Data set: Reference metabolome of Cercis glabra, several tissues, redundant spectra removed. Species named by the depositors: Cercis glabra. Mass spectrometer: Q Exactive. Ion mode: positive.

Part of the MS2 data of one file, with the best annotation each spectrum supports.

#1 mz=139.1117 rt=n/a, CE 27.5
55.055 <10.0> (C4H7+ loss of C5H8O)
56.966 <57.0>
59.050 <57.6> (C3H7O+ loss of C6H8)
67.055 <12.2> (C5H7+ loss of C4H8O)
69.070 <3.3>
79.055 <12.9> (C6H7+ loss of C3H8O)
81.070 <34.8> (C6H9+ loss of C3H6O)
93.070 <20.9> (C7H9+ loss of C2H6O)
95.086 <76.7> (C7H11+ loss of C2H4O)
97.065 <16.4> (C6H9O+ loss of C3H6)
98.976 <73.2>
105.070 <17.8> (C8H9+ loss of CH6O)
111.044 <7.8>
116.986 <74.7>
121.048 <7.3>
121.101 <100.0> (C9H13+ loss of H2O)
134.996 <42.2>
139.112 <50.7> (C9H15O+ precursor)
Interpretation: Likely formula C9H14O ([M+H]+, ion C9H15O+). (p = 0.94)

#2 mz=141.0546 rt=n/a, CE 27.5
81.034 <26.8> (C5H5O+ loss of C2H4O2)
109.029 <100.0> (C6H5O2+ loss of CH4O)
141.055 <3.4> (C7H9O3+ precursor)
Interpretation: Likely formula C7H8O3 ([M+H]+, ion C7H9O3+). Likely class: Phenols. (p = 0.99).
Possible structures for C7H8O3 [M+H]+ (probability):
  3-Methoxycatechol, COc1cccc(O)c1O (37%)
  3-hydroxy-6-methoxycyclohexa-2,4-dien-1-one, COC1C=CC(O)=CC1=O (22%)
  2-methoxycyclohex-4-ene-1,3-dione, COC1C(=O)C=CCC1=O (14%)
  4-hydroxy-5-methoxycyclohexa-2,4-dien-1-one, COC1=C(O)C=CC(=O)C1 (9%)
  4-Methoxybenzene-1,2-diol, COc1ccc(O)c(O)c1 (4%)
  none of these (14%)

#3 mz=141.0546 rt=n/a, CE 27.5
81.034 <23.9> (C5H5O+ loss of C2H4O2)
109.029 <100.0> (C6H5O2+ loss of CH4O)
141.055 <3.3> (C7H9O3+ precursor)
Interpretation: Likely formula C7H8O3 ([M+H]+, ion C7H9O3+). Likely class: Phenols. (p = 0.99).
Possible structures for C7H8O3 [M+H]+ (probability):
  3-Methoxycatechol, COc1cccc(O)c1O (38%)
  3-hydroxy-6-methoxycyclohexa-2,4-dien-1-one, COC1C=CC(O)=CC1=O (22%)
  2-methoxycyclohex-4-ene-1,3-dione, COC1C(=O)C=CCC1=O (14%)
  4-hydroxy-5-methoxycyclohexa-2,4-dien-1-one, COC1=C(O)C=CC(=O)C1 (9%)
  4-Methoxybenzene-1,2-diol, COc1ccc(O)c(O)c1 (4%)
  none of these (13%)

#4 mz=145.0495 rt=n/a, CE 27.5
53.039 <13.0> (C4H5+ loss of C2H4O4)
55.019 <9.1> (C3H3O+ loss of C3H6O3)
56.966 <7.1>
57.034 <16.8> (C3H5O+ loss of C3H4O3)
58.066 <6.4>
59.074 <5.4>
61.029 <20.4> (C2H5O2+ loss of C4H4O2)
69.034 <38.9> (C4H5O+ loss of C2H4O3)
71.050 <11.5> (C4H7O+ loss of C2H2O3)
81.034 <21.7> (C5H5O+ loss of CH2O2 + H2O)
83.086 <6.3>
85.029 <100.0> (C4H5O2+ loss of C2H4O2)
85.065 <8.0>
97.029 <33.3> (C5H5O2+ loss of CH4O2)
99.044 <24.9> (C5H7O2+ loss of CH2O2)
109.029 <14.4> (C6H5O2+ loss of 2 H2O)
127.039 <10.4> (C6H7O3+ loss of H2O)
128.007 <40.7>
Interpretation: Composition C6H9O4+; not identified further. (p = 1.00)

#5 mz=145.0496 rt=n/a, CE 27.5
53.039 <13.7> (C4H5+ loss of C2H4O4)
55.019 <12.8> (C3H3O+ loss of C3H6O3)
56.965 <12.9>
57.034 <16.4> (C3H5O+ loss of C3H4O3)
58.066 <9.8>
59.074 <13.3>
61.029 <15.3> (C2H5O2+ loss of C4H4O2)
69.034 <45.6> (C4H5O+ loss of C2H4O3)
71.050 <22.6> (C4H7O+ loss of C2H2O3)
81.034 <40.0> (C5H5O+ loss of CH2O2 + H2O)
83.086 <13.1>
85.029 <100.0> (C4H5O2+ loss of C2H4O2)
85.065 <10.2>
97.029 <23.8> (C5H5O2+ loss of CH4O2)
99.044 <56.0> (C5H7O2+ loss of CH2O2)
103.039 <13.8>
109.029 <14.7>
127.039 <16.5> (C6H7O3+ loss of H2O)
Interpretation: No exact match. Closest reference: Monomethyl glutaric acid, COC(=O)CCCC(=O)O ([M+H-H2O]+ 129.0546), shifted by +15.9949 (+O). That gives C6H9O4+. The formula is firmer than the structure.

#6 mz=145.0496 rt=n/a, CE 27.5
53.039 <14.2> (C4H5+ loss of C2H4O4)
55.019 <11.4> (C3H3O+ loss of C3H6O3)
55.055 <5.7> (C4H7+ loss of C2H2O4)
57.034 <17.1> (C3H5O+ loss of C3H4O3)
58.066 <6.4>
61.029 <21.4> (C2H5O2+ loss of C4H4O2)
69.034 <38.7> (C4H5O+ loss of C2H4O3)
71.050 <12.4> (C4H7O+ loss of C2H2O3)
81.034 <34.9> (C5H5O+ loss of CH2O2 + H2O)
83.086 <10.5>
85.029 <100.0> (C4H5O2+ loss of C2H4O2)
85.065 <7.2>
97.029 <28.2> (C5H5O2+ loss of CH4O2)
99.044 <30.2> (C5H7O2+ loss of CH2O2)
109.029 <9.9> (C6H5O2+ loss of 2 H2O)
121.966 <6.8>
127.039 <15.3> (C6H7O3+ loss of H2O)
145.050 <7.7> (C6H9O4+ precursor)
Interpretation: Composition C6H9O4+; not identified further. (p = 1.00)

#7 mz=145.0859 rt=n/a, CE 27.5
55.019 <6.7> (C3H3O+ loss of C4H10O2)
55.055 <16.7> (C4H7+ loss of C3H6O3)
57.034 <7.4> (C3H5O+ loss of C4H8O2)
59.050 <10.0> (C3H7O+ loss of C4H6O2)
67.055 <9.4> (C5H7+ loss of C2H6O3)
69.034 <13.3> (C4H5O+ loss of C3H8O2)
71.050 <11.6> (C4H7O+ loss of C3H6O2)
81.034 <13.3> (C5H5O+ loss of C2H8O2)
81.070 <27.6> (C6H9+ loss of CH2O2 + H2O)
83.086 <15.1> (C6H11+ loss of CH2O3)
85.029 <47.4> (C4H5O2+ loss of C3H8O)
85.065 <100.0> (C5H9O+ loss of C2H4O2)
97.029 <8.3> (C5H5O2+ loss of C2H8O)
99.044 <27.8> (C5H7O2+ loss of C2H6O)
103.039 <55.3> (C4H7O3+ loss of C3H6)
121.966 <7.3>
127.039 <10.4>
127.075 <14.6> (C7H11O2+ loss of H2O)
Interpretation: Likely formula C7H12O3 ([M+H]+, ion C7H13O3+). (p = 0.88)

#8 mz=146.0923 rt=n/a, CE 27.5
56.965 <4.6>
57.034 <4.2>
60.056 <20.8>
68.998 <13.2>
69.034 <8.0> (C4H5O+ loss of CH7N3O)
83.013 <5.8>
85.029 <4.5>
86.060 <71.9> (C4H8NO+ loss of CH4N2O)
87.008 <5.8>
87.044 <95.2> (C4H7O2+ loss of CH5N3)
91.055 <8.6>
104.071 <18.7> (C4H10NO2+ loss of CH2N2)
111.055 <10.9> (C5H7N2O+ loss of H2O + NH3)
119.049 <11.8>
128.082 <14.3> (C5H10N3O+ loss of H2O)
129.018 <16.3>
129.066 <4.2> (C5H9N2O2+ loss of NH3)
146.092 <100.0> (C5H12N3O2+ precursor)
Interpretation: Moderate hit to 4-guanidinobutanoic acid, N=C(N)NCCCC(=O)O; C5H11N3O2 as [M+H]+. The formula is firmer than the structure. Compound class: Carboxylic acids and derivatives.

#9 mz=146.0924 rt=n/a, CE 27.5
56.966 <7.1>
60.056 <20.4>
68.998 <29.8>
69.034 <8.4> (C4H5O+ loss of CH7N3O)
85.029 <3.3>
86.061 <62.9> (C4H8NO+ loss of CH4N2O)
87.008 <12.9>
87.044 <87.7> (C4H7O2+ loss of CH5N3)
91.054 <3.4>
100.076 <4.8>
104.071 <18.9> (C4H10NO2+ loss of CH2N2)
111.002 <3.3>
111.055 <9.6> (C5H7N2O+ loss of H2O + NH3)
119.049 <4.2>
128.082 <11.6> (C5H10N3O+ loss of H2O)
129.018 <29.6>
129.066 <5.1> (C5H9N2O2+ loss of NH3)
146.092 <100.0> (C5H12N3O2+ precursor)
Interpretation: Formula C5H11N3O2, ion [M+H]+. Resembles 4-guanidinobutanoic acid (C(=N)(N)NCCCC(=O)O) but not peak for peak; possibly an isomer. Compound class: Carboxylic acids and derivatives.

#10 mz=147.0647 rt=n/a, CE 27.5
55.055 <3.5>
57.034 <23.2> (C3H5O+ loss of C3H6O3)
64.928 <7.1>
69.034 <4.8> (C4H5O+ loss of C2H6O3)
71.050 <100.0> (C4H7O+ loss of C2H4O3)
73.029 <5.3> (C3H5O2+ loss of C3H6O2)
83.050 <3.7>
85.029 <63.5> (C4H5O2+ loss of C2H6O2)
91.055 <8.2>
105.070 <4.3>
119.049 <5.6>
119.086 <6.3>
123.965 <12.6>
Interpretation: Composition C6H11O4+; not identified further. (p = 0.99)

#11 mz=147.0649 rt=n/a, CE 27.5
55.055 <7.6> (C4H7+ loss of C2H4O4)
57.034 <26.9> (C3H5O+ loss of C3H6O3)
61.029 <3.9>
64.928 <4.3>
69.034 <4.9> (C4H5O+ loss of C2H6O3)
71.050 <100.0> (C4H7O+ loss of C2H4O3)
73.029 <4.8> (C3H5O2+ loss of C3H6O2)
83.050 <3.9>
85.029 <60.0> (C4H5O2+ loss of C2H6O2)
91.055 <15.6>
105.070 <28.9>
119.049 <4.3>
119.086 <32.3>
123.964 <5.5>
Interpretation: Composition C6H11O4+; not identified further. (p = 0.99)

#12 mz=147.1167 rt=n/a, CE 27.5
55.055 <19.9> (C4H7+ loss of C7H8)
64.928 <10.0>
69.034 <11.0>
79.054 <8.7> (C6H7+ loss of C5H8)
91.055 <41.2> (C7H7+ loss of C4H8)
105.070 <100.0> (C8H9+ loss of C3H6)
117.070 <14.1> (C9H9+ loss of C2H6)
119.049 <8.6>
119.086 <83.5> (C9H11+ loss of C2H4)
123.964 <18.4>
147.117 <67.5> (C11H15+ precursor)
Interpretation: Composition C11H15+; not identified further. (p = 1.00)

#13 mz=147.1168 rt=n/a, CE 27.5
55.055 <11.4> (C4H7+ loss of C7H8)
56.966 <9.2>
64.928 <16.8>
65.039 <3.1>
69.034 <13.6>
71.050 <3.3>
79.055 <4.1> (C6H7+ loss of C5H8)
83.050 <3.4>
85.029 <4.2>
91.055 <80.2> (C7H7+ loss of C4H8)
105.070 <88.1> (C8H9+ loss of C3H6)
111.045 <3.7>
117.069 <7.6> (C9H9+ loss of C2H6)
119.049 <61.8>
119.086 <84.4> (C9H11+ loss of C2H4)
123.964 <41.1>
147.117 <100.0> (C11H15+ precursor)
Interpretation: Composition C11H15+; not identified further. (p = 1.00)

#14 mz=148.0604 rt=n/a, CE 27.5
56.050 <5.9> (C3H6N+ loss of C2H4O4)
84.045 <100.0> (C4H6NO+ loss of CH2O2 + H2O)
102.055 <20.2> (C4H8NO2+ loss of CH2O2)
130.050 <13.8> (C5H8NO3+ loss of H2O)
148.060 <4.0> (C5H10NO4+ precursor)
Interpretation: Neutral formula C5H9NO4 ([M+H]+); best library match glutamic acid, SMILES NC(CCC(=O)O)C(=O)O. Class: Organic acids and derivatives / Carboxylic acids and derivatives.

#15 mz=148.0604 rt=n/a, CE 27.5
56.050 <4.5> (C3H6N+ loss of C2H4O4)
84.045 <100.0> (C4H6NO+ loss of CH2O2 + H2O)
102.055 <21.4> (C4H8NO2+ loss of CH2O2)
130.050 <15.6> (C5H8NO3+ loss of H2O)
148.060 <3.9> (C5H10NO4+ precursor)
Interpretation: glutamic acid, C5H9NO4, [M+H]+, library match (level 2). SMILES NC(CCC(=O)O)C(=O)O. Compound class: Organic acids and derivatives / Carboxylic acids and derivatives.

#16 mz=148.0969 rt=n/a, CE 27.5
56.965 <19.8>
57.034 <18.6> (C3H5O+ loss of C3H9NO2)
57.071 <41.8> (C4H9+ loss of C2H5NO3)
59.050 <31.4> (C3H7O+ loss of C3H7NO2)
67.055 <41.5> (C5H7+ loss of CH7NO3)
69.071 <40.1> (C5H9+ loss of CH5NO3)
72.081 <11.4> (C4H10N+ loss of C2H4O3)
84.045 <48.1> (C4H6NO+ loss of C2H8O2)
84.081 <15.6> (C5H10N+ loss of CH2O2 + H2O)
85.065 <79.6> (C5H9O+ loss of CH5NO2)
95.049 <26.7> (C6H7O+ loss of 2 H2O + NH3)
103.076 <100.0> (C5H11O2+ loss of CH3NO)
112.076 <50.2> (C6H10NO+ loss of 2 H2O)
113.060 <20.0> (C6H9O2+ loss of H2O + NH3)
120.053 <20.3>
120.102 <14.2> (C5H14NO2+ loss of CO)
130.086 <43.0> (C6H12NO2+ loss of H2O)
148.096 <38.5> (C6H14NO3+ precursor)
Interpretation: Composition C6H14NO3+; not identified further. (p = 0.99)

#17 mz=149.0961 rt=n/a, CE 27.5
65.039 <8.1> (C5H5+ loss of C5H8O)
69.070 <4.5> (C5H9+ loss of C5H4O)
79.055 <13.6> (C6H7+ loss of C4H6O)
81.070 <4.0> (C6H9+ loss of C4H4O)
91.055 <26.6> (C7H7+ loss of C3H6O)
93.070 <43.0> (C7H9+ loss of C3H4O)
95.049 <5.8> (C6H7O+ loss of C4H6)
103.054 <5.5> (C8H7+ loss of C2H6O)
105.070 <18.9> (C8H9+ loss of C2H4O)
107.049 <30.1> (C7H7O+ loss of C3H6)
107.086 <27.8> (C8H11+ loss of C2H2O)
111.044 <3.9>
116.062 <4.7> (C9H8+•)
121.028 <15.7>
121.065 <4.9> (C8H9O+ loss of C2H4)
121.101 <28.3> (C9H13+ loss of CO)
131.086 <12.6> (C10H11+ loss of H2O)
149.096 <100.0> (C10H13O+ precursor)
Interpretation: Composition C10H13O+; not identified further. (p = 1.00)

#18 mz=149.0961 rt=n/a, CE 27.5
55.019 <6.0> (C3H3O+ loss of C7H10)
65.039 <6.1> (C5H5+ loss of C5H8O)
69.034 <3.6> (C4H5O+ loss of C6H8)
79.055 <15.2> (C6H7+ loss of C4H6O)
91.055 <35.2> (C7H7+ loss of C3H6O)
93.070 <19.5> (C7H9+ loss of C3H4O)
103.054 <10.0> (C8H7+ loss of C2H6O)
105.070 <28.0> (C8H9+ loss of C2H4O)
107.049 <8.0> (C7H7O+ loss of C3H6)
107.086 <7.6> (C8H11+ loss of C2H2O)
115.054 <3.6> (C9H7+ loss of CH6O)
116.062 <13.8> (C9H8+•)
119.085 <5.7> (C9H11+ loss of CH2O)
121.028 <10.5>
121.065 <21.9> (C8H9O+ loss of C2H4)
121.101 <29.9> (C9H13+ loss of CO)
131.085 <21.7> (C10H11+ loss of H2O)
149.096 <100.0> (C10H13O+ precursor)
Interpretation: Composition C10H13O+; not identified further. (p = 1.00)

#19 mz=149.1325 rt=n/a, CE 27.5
55.055 <4.5> (C4H7+ loss of C7H10)
65.039 <4.8> (C5H5+ loss of C6H12)
67.030 <6.4>
67.055 <4.1> (C5H7+ loss of C6H10)
69.070 <5.1> (C5H9+ loss of C6H8)
79.054 <13.0> (C6H7+ loss of C5H10)
81.070 <25.9> (C6H9+ loss of C5H8)
91.055 <15.4> (C7H7+ loss of C4H10)
93.070 <82.3> (C7H9+ loss of C4H8)
95.049 <4.5>
95.086 <4.4> (C7H11+ loss of C4H6)
105.070 <4.2> (C8H9+ loss of C3H8)
107.086 <47.1> (C8H11+ loss of C3H6)
121.028 <5.6>
121.101 <21.4> (C9H13+ loss of C2H4)
131.085 <4.7>
142.945 <3.5>
149.132 <100.0> (C11H17+ precursor)
Interpretation: Composition C11H17+; not identified further. (p = 1.00)

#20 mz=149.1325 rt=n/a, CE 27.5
55.055 <7.4> (C4H7+ loss of C7H10)
65.039 <42.9> (C5H5+ loss of C6H12)
69.071 <22.5> (C5H9+ loss of C6H8)
73.065 <8.5>
79.055 <51.1> (C6H7+ loss of C5H10)
81.070 <25.0> (C6H9+ loss of C5H8)
91.055 <27.2> (C7H7+ loss of C4H10)
93.034 <10.4>
93.070 <100.0> (C7H9+ loss of C4H8)
95.050 <8.1>
105.070 <22.3> (C8H9+ loss of C3H8)
107.086 <81.9> (C8H11+ loss of C3H6)
121.029 <81.1>
121.040 <11.3>
121.065 <35.7>
121.101 <26.8> (C9H13+ loss of C2H4)
131.086 <8.1>
149.133 <45.2> (C11H17+ precursor)
Interpretation: Composition C11H17+; not identified further. (p = 1.00)
